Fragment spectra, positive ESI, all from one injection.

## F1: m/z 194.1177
58.0657(150) <C3H8N+>;
59.0497(49) <C3H7O+>;
73.0287(49) <C3H5O2+>;
83.9300(32);
89.0599(224);
103.9561(21);
107.0857(28) <C8H11+ (loss of C3H5NO2)>;
109.9588(92);
113.9640(31);
121.1013(32) <C9H13+ (loss of C2H3NO2)>;
125.9642(56);
126.9722(46);
130.0171(64);
131.9511(68);
133.0859(43);
135.0443(468) <C8H7O2+ (loss of C3H9N)>;
135.1170(90) <C10H15+ (loss of CHNO2)>;
136.0477(50);
137.0962(46) <C9H13O+ (loss of C2H3NO)>;
138.0663(22);
142.9784(21);
149.9617(65);
153.0275(27);
153.9489(38);
154.9672(29);
172.9776(58);
177.1279(28);
194.1178(999) <C11H16NO2+ precursor>
The ion is C11H16NO2+. (p = 0.99). Retention time: 214 s.
Candidates, with the chance of each: (3-carboxyphenyl)methyl-trimethylazanium, C[N+](C)(C)Cc1cccc(C(=O)O)c1 as [M]+ 0.22; (4-carboxyphenyl)methyl-trimethylazanium, C[N+](C)(C)Cc1ccc(C(=O)O)cc1 as [M]+ 0.17; 1,3-Benzodioxolylbutanamine, CCC(N)Cc1ccc2c(c1)OCO2 as [M+H]+ 0.11; C[N+](C)(C)CC(=O)c1ccc(O)cc1 as [M]+ (in silico) 0.03; not listed 0.47

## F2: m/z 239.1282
57.0340(20);
58.0656(24);
59.0497(485) <C3H7O+>;
60.0530(22);
60.0813(25);
89.0598(62) <C4H9O2+>;
90.9769(30);
100.1122(30);
101.0599(107) <C5H9O2+>;
105.0337(999) <C7H5O+>;
106.0371(79);
117.0912(23);
121.1013(72) <C9H13+>;
123.0806(258) <C8H11O+>;
124.0840(22);
133.0860(34);
137.0600(28);
145.1014(29);
149.0599(62) <C9H9O2+ (loss of C4H10O2)>;
163.0756(970) <C10H11O2+ (loss of C3H8O2)>;
164.0790(97);
181.0497(34);
181.0847(24);
181.1222(27)
Likely formula C13H18O4 ([M+H]+, ion C13H19O4+). (p = 0.95). Retention time: 216 s.
Candidates for C13H18O4 [M+H]+, with the chance of each: 2-[2-(2-methoxyethoxy)ethoxy]-1-phenylethanone, COCCOCCOCC(=O)c1ccccc1 0.14; 1-(2-hydroxypropoxy)propan-2-yl benzoate, CC(O)COCC(C)OC(=O)c1ccccc1 0.09; not listed 0.77

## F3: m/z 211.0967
89.0598(24);
105.0336(519) <C7H5O+>;
106.0370(44);
149.0599(999) <C9H9O2+ (loss of C2H6O2)>;
150.0632(119)
Likely formula C11H14O4 ([M+H]+, ion C11H15O4+). Likely class: Benzene and substituted derivatives. (p = 1.00). Retention time: 217 s.
Candidates for C11H14O4 [M+H]+, with the chance of each: 2-(2-Hydroxyethoxy)ethyl benzoate, O=C(OCCOCCO)c1ccccc1 0.57; not listed 0.43

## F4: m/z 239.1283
57.0340(28);
58.0657(27);
59.0497(529) <C3H7O+>;
73.0288(35);
81.0701(20);
89.0599(55) <C4H9O2+>;
90.9768(21);
91.0544(23);
95.0491(20);
95.0855(24);
100.1122(27);
101.0599(72) <C5H9O2+>;
105.0337(999) <C7H5O+>;
106.0369(82);
109.0650(21);
119.0857(21);
121.1015(21);
123.0443(32);
123.0805(54) <C8H11O+>;
133.0860(30);
135.1171(25);
147.1169(25);
149.0600(63) <C9H9O2+ (loss of C4H10O2)>;
158.1723(21);
163.0756(984) <C10H11O2+ (loss of C3H8O2)>;
164.0788(102);
181.0499(45) <C9H9O4+ (loss of C4H10)>;
223.1340(25)
Likely formula C13H18O4 ([M+H]+, ion C13H19O4+). (p = 0.96). Retention time: 227 s.
Candidates for C13H18O4 [M+H]+, with the chance of each: 2-[2-(2-methoxyethoxy)ethoxy]-1-phenylethanone, COCCOCCOCC(=O)c1ccccc1 0.14; 1-(2-hydroxypropoxy)propan-2-yl benzoate, CC(O)COCC(C)OC(=O)c1ccccc1 0.09; not listed 0.77

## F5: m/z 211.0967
89.0598(24);
105.0336(537) <C7H5O+>;
106.0370(48);
149.0599(999) <C9H9O2+ (loss of C2H6O2)>;
150.0632(106)
Likely formula C11H14O4 ([M+H]+, ion C11H15O4+). Likely class: Benzene and substituted derivatives. (p = 0.99). Retention time: 228 s.
Candidates for C11H14O4 [M+H]+, with the chance of each: 2-(2-Hydroxyethoxy)ethyl benzoate, O=C(OCCOCCO)c1ccccc1 0.57; not listed 0.43

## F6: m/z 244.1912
69.0704(119) <C5H9+>;
71.0495(112) <C4H7O+>;
81.0701(198) <C6H9+>;
83.0857(178) <C6H11+>;
85.0650(130) <C5H9O+>;
95.0856(170) <C7H11+>;
97.0649(92) <C6H9O+>;
97.1013(94) <C7H13+>;
107.0858(94) <C8H11+>;
107.9669(100);
109.0649(173) <C7H9O+>;
109.1014(230) <C8H13+>;
119.0859(110) <C9H11+>;
121.1013(137) <C9H13+>;
123.0805(157) <C8H11O+>;
123.1173(95) <C9H15+>;
127.1120(153) <C8H15O+>;
145.1017(103) <C11H13+ (loss of C2H13NO3)>;
163.1480(97) <C12H19+ (loss of CH7NO3)>;
165.1274(95) <C11H17O+ (loss of C2H9NO2)>;
167.1070(134) <C10H15O2+ (loss of C3H11NO)>;
169.0863(217);
180.1750(354) <C12H22N+ (loss of CH2O2 + H2O)>;
183.1381(104) <C11H19O2+ (loss of C2H7NO)>;
208.1697(248) <C13H22NO+ (loss of 2 H2O)>;
209.1545(118) <C13H21O2+ (loss of H2O + NH3)>;
226.1805(999) <C13H24NO2+ (loss of H2O)>;
227.1837(263)
Likely formula C13H25NO3 ([M+H]+, ion C13H26NO3+). (p = 0.92). Retention time: 229 s.

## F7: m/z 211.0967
81.0701(22);
88.9527(28);
89.0598(29);
95.0857(33);
105.0336(492) <C7H5O+>;
106.0370(40);
123.0808(30);
149.0599(999) <C9H9O2+ (loss of C2H6O2)>;
150.0633(119)
Likely formula C11H14O4 ([M+H]+, ion C11H15O4+). Likely class: Benzene and substituted derivatives. (p = 0.98). Retention time: 238 s.
Candidates for C11H14O4 [M+H]+, with the chance of each: 2-(2-Hydroxyethoxy)ethyl benzoate, O=C(OCCOCCO)c1ccccc1 0.56; not listed 0.44

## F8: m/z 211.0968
89.0599(26);
105.0336(519) <C7H5O+>;
106.0370(41);
149.0599(999) <C9H9O2+ (loss of C2H6O2)>;
150.0632(103)
Likely formula C11H14O4 ([M+H]+, ion C11H15O4+). Likely class: Benzene and substituted derivatives. (p = 1.00). Retention time: 249 s.
Candidates for C11H14O4 [M+H]+, with the chance of each: 2-(2-Hydroxyethoxy)ethyl benzoate, O=C(OCCOCCO)c1ccccc1 0.57; not listed 0.43

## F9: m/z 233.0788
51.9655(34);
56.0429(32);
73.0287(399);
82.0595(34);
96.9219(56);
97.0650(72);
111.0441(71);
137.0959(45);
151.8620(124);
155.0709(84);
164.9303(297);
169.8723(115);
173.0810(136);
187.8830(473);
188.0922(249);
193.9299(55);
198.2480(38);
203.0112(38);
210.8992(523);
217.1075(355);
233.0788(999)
No annotation. Retention time: 251 s.

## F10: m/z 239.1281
59.0497(491) <C3H7O+>;
60.0813(42);
61.0402(25);
67.0546(27);
69.0703(49) <C5H9+>;
73.0287(32);
73.0400(52);
89.0599(94) <C4H9O2+>;
90.9768(50);
95.0857(36);
100.1122(43);
101.0599(86) <C5H9O2+>;
105.0337(999) <C7H5O+>;
106.0371(80);
107.0858(34);
109.1014(28);
121.1012(33);
123.0808(84) <C8H11O+>;
135.0439(32);
135.1169(35);
149.0601(75) <C9H9O2+ (loss of C4H10O2)>;
163.0756(970) <C10H11O2+ (loss of C3H8O2)>;
164.0789(133);
181.0498(47) <C9H9O4+ (loss of C4H10)>;
181.0842(25);
195.1229(31);
198.2217(31);
223.1695(27)
Likely formula C13H18O4 ([M+H]+, ion C13H19O4+). (p = 0.95). Retention time: 254 s.
Candidates for C13H18O4 [M+H]+, with the chance of each: 2-[2-(2-methoxyethoxy)ethoxy]-1-phenylethanone, COCCOCCOCC(=O)c1ccccc1 0.14; 1-(2-hydroxypropoxy)propan-2-yl benzoate, CC(O)COCC(C)OC(=O)c1ccccc1 0.09; not listed 0.77

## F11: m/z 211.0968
88.9527(28);
105.0337(538) <C7H5O+>;
106.0369(26);
123.0805(24);
149.0600(999) <C9H9O2+ (loss of C2H6O2)>;
150.0633(111)
Likely formula C11H14O4 ([M+H]+, ion C11H15O4+). Likely class: Benzene and substituted derivatives. (p = 0.98). Retention time: 260 s.
Candidates for C11H14O4 [M+H]+, with the chance of each: 2-(2-Hydroxyethoxy)ethyl benzoate, O=C(OCCOCCO)c1ccccc1 0.56; not listed 0.44

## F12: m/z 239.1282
57.0340(28);
59.0497(453) <C3H7O+>;
60.0813(34);
69.0701(20);
73.0288(26);
81.0701(33);
89.0597(70) <C4H9O2+>;
90.9768(35);
97.1013(20);
101.0597(43) <C5H9O2+>;
105.0336(999) <C7H5O+>;
106.0370(69);
109.1015(29);
123.0806(76) <C8H11O+>;
133.0862(29);
137.0597(25);
146.0606(23);
149.0599(57) <C9H9O2+ (loss of C4H10O2)>;
163.0756(868) <C10H11O2+ (loss of C3H8O2)>;
164.0789(106);
195.1228(29);
198.2219(22)
Likely formula C13H18O4 ([M+H]+, ion C13H19O4+). (p = 0.96). Retention time: 265 s.
Candidates for C13H18O4 [M+H]+, with the chance of each: 2-[2-(2-methoxyethoxy)ethoxy]-1-phenylethanone, COCCOCCOCC(=O)c1ccccc1 0.14; 1-(2-hydroxypropoxy)propan-2-yl benzoate, CC(O)COCC(C)OC(=O)c1ccccc1 0.09; not listed 0.77

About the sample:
Mass spectrometer: Q Exactive
Method: C18 positive mode DDA Q Exactive
Run type: blank
Title: Maternal Infant Mouse Antibiotics
Keywords: antibiotics, milk
Repository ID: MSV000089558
